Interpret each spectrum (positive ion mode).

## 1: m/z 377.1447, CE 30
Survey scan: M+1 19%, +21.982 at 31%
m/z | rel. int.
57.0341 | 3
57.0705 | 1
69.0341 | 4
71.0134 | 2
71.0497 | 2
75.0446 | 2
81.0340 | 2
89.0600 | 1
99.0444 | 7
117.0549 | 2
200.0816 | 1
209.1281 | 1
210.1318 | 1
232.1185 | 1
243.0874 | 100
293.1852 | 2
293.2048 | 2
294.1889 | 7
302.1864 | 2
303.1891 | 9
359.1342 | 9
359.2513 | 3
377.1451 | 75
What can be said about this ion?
Putatively Riboflavin (C17H20N4O6, [M+H]+): Cc1cc2nc3c(=O)[nH]c(=O)nc-3n(CC(O)C(O)C(O)CO)c2cc1C. Class: Pteridines and derivatives. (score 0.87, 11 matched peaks). Observed at 208 s.
Assigned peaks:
- 377.1451 precursor
- 200.0816 C11H10N3O+
- 117.0549 C5H9O3+
- 99.0444 C5H7O2+
- 81.0340 C5H5O+
- 75.0446 C3H7O2+
- 71.0497 C4H7O+
- 71.0134 C3H3O2+
- 69.0341 C4H5O+
- 57.0341 C3H5O+

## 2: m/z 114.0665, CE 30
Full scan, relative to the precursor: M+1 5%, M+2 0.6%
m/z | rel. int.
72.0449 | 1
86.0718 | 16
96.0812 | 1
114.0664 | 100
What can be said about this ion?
The ion is C4H8N3O+. (p = 0.92). Observed at 212 s.
Possible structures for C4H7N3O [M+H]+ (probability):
- Creatinine, CN1CC(=O)NC1=N 0.26
- something else 0.74
Assigned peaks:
- 114.0664 precursor
- 86.0718 C3H8N3+ (loss of CO)
- 72.0449 C3H6NO+ (loss of CH2N2)

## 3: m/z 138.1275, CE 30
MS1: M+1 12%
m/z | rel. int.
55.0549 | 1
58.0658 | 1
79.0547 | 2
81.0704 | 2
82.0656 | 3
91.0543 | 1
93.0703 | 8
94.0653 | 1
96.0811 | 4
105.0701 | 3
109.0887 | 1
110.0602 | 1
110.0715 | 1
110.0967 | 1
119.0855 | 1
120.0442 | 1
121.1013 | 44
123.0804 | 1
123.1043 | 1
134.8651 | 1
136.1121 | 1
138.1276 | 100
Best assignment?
The ion is C9H16N+. (p = 1.00). Observed at 215 s.
Assigned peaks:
- 138.1276 precursor
- 121.1013 C9H13+ (loss of NH3)
- 96.0811 C6H10N+ (loss of C3H6)
- 93.0703 C7H9+ (loss of C2H7N)
- 82.0656 C5H8N+ (loss of C4H8)
- 81.0704 C6H9+ (loss of C3H7N)

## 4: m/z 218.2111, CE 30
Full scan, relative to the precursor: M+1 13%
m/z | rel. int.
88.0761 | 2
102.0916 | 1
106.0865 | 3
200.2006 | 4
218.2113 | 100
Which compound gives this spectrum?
The ion is C12H28NO2+. (p = 1.00). Observed at 224 s.
Assigned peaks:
- 218.2113 precursor
- 200.2006 C12H26NO+ (loss of H2O)

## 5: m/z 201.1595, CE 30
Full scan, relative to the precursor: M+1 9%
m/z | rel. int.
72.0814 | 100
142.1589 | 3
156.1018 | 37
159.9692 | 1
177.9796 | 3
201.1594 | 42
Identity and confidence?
The ion is C10H21N2O2+. (p = 0.96). Observed at 228 s.
Assigned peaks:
- 201.1594 precursor
- 156.1018 C8H14NO2+ (loss of C2H7N)
- 72.0814 C4H10N+

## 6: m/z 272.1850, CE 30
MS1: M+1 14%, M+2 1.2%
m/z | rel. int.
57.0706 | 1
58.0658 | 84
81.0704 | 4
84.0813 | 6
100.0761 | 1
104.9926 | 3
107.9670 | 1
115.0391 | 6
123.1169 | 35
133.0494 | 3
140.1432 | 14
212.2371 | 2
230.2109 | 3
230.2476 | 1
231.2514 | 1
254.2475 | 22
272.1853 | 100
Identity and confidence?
C14H26NO4+; most likely C14H25NO4 as [M+H]+. No structure assigned. Likely class: Fatty Acyls. (p = 0.96). Observed at 246 s.
Possible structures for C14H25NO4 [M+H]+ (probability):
- COC(=O)CCC(=O)OC1CC(C)(C)NC(C)(C)C1 0.25
- CC1(C)CC(OC(=O)CCCC(=O)O)CC(C)(C)N1 0.23
- CC(CC(=O)OC1CC(C)(C)NC(C)(C)C1)C(=O)O 0.04
- something else 0.48
Assigned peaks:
- 272.1853 precursor
- 140.1432 C9H18N+
- 123.1169 C9H15+
- 115.0391 C5H7O3+
- 84.0813 C5H10N+
- 81.0704 C6H9+
- 58.0658 C3H8N+

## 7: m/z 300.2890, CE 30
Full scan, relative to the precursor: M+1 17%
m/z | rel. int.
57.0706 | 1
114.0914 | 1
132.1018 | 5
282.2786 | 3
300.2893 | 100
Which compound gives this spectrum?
The ion is C18H38NO2+. (p = 1.00). Observed at 263 s.
Assigned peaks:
- 300.2893 precursor
- 282.2786 C18H36NO+ (loss of H2O)
- 132.1018 C6H14NO2+
- 114.0914 C6H12NO+
- 57.0706 C4H9+

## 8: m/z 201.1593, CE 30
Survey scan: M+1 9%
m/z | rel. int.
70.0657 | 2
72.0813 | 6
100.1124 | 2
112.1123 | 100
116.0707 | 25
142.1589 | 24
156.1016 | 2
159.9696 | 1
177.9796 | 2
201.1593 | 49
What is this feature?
C10H21N2O2+; most likely C10H20N2O2 as [M+H]+. No structure assigned. (p = 0.82). Observed at 269 s.
Assigned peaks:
- 201.1593 precursor
- 142.1589 C9H20N+ (loss of CHNO2)
- 116.0707 C5H10NO2+ (loss of C5H11N)
- 112.1123 C7H14N+ (loss of C3H7NO2)
- 72.0813 C4H10N+

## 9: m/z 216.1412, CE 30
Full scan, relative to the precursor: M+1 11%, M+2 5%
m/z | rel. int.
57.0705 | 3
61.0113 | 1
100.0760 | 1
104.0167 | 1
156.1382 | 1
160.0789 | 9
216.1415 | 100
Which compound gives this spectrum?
The ion is C11H22NOS+. (p = 0.99). Observed at 277 s.
Assigned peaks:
- 216.1415 precursor
- 160.0789 C7H14NOS+ (loss of C4H8)
- 156.1382 C9H18NO+ (loss of C2H4S)
- 104.0167 C3H6NOS+
- 100.0760 C5H10NO+
- 61.0113 C2H5S+
- 57.0705 C4H9+

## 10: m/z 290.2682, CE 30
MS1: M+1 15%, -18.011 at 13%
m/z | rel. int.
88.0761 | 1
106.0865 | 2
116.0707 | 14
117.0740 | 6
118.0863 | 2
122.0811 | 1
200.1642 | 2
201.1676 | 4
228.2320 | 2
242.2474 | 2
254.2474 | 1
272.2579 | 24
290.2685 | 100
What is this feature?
The ion is C16H36NO3+. (p = 0.94). Observed at 284 s.
Possible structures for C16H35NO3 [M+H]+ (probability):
- 1-[bis(2-hydroxyethyl)amino]dodecan-2-ol, CCCCCCCCCCC(O)CN(CCO)CCO 0.29
- something else 0.71
Assigned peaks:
- 290.2685 precursor
- 272.2579 C16H34NO2+ (loss of H2O)
- 254.2474 C16H32NO+ (loss of 2 H2O)
- 242.2474 C15H32NO+ (loss of CH4O2)
- 228.2320 C14H30NO+ (loss of C2H6O2)
- 118.0863 C5H12NO2+
- 116.0707 C5H10NO2+
- 106.0865 C4H12NO2+
- 88.0761 C4H10NO+

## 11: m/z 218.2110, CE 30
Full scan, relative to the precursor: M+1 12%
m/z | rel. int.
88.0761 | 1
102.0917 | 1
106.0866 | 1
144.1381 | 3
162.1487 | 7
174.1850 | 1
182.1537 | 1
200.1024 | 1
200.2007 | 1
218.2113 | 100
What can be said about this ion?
The ion is C12H28NO2+. (p = 0.98). Observed at 303 s.
Possible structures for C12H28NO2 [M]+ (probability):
- dibutyl-bis(2-hydroxyethyl)azanium, CCCC[N+](CCO)(CCO)CCCC 0.30
- something else 0.70
Assigned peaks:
- 218.2113 precursor
- 200.2007 C12H26NO+ (loss of H2O)
- 174.1850 C10H24NO+ (loss of C2H4O)
- 162.1487 C8H20NO2+ (loss of C4H8)
- 144.1381 C8H18NO+ (loss of C4H10O)
- 106.0866 C4H12NO2+
- 102.0917 C5H12NO+
- 88.0761 C4H10NO+

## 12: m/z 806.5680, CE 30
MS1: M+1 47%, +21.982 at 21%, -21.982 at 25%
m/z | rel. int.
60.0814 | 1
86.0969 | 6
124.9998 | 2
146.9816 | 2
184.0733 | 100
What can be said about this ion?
[M+H]+ of PC 38:6, C46H80NO8P (rule-based lipid annotation). Sum composition; the individual chains are not resolved. Observed at 306 s.
Assigned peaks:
- 184.0733 C5H15NO4P+
- 86.0969 C5H12N+

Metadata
Organism: Mus musculus
Mass spectrometer: Thermo Q Exactive HF-X Orbitrap
Study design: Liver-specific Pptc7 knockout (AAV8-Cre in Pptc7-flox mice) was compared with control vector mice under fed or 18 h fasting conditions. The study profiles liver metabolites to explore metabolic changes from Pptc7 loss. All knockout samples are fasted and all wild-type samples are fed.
Genotype: wild type
Extract: acetonitrile/methanol/water 4/4/2
Treatment: fed (control)
Material: Liver
Method: HILIC positive mode
Dataset: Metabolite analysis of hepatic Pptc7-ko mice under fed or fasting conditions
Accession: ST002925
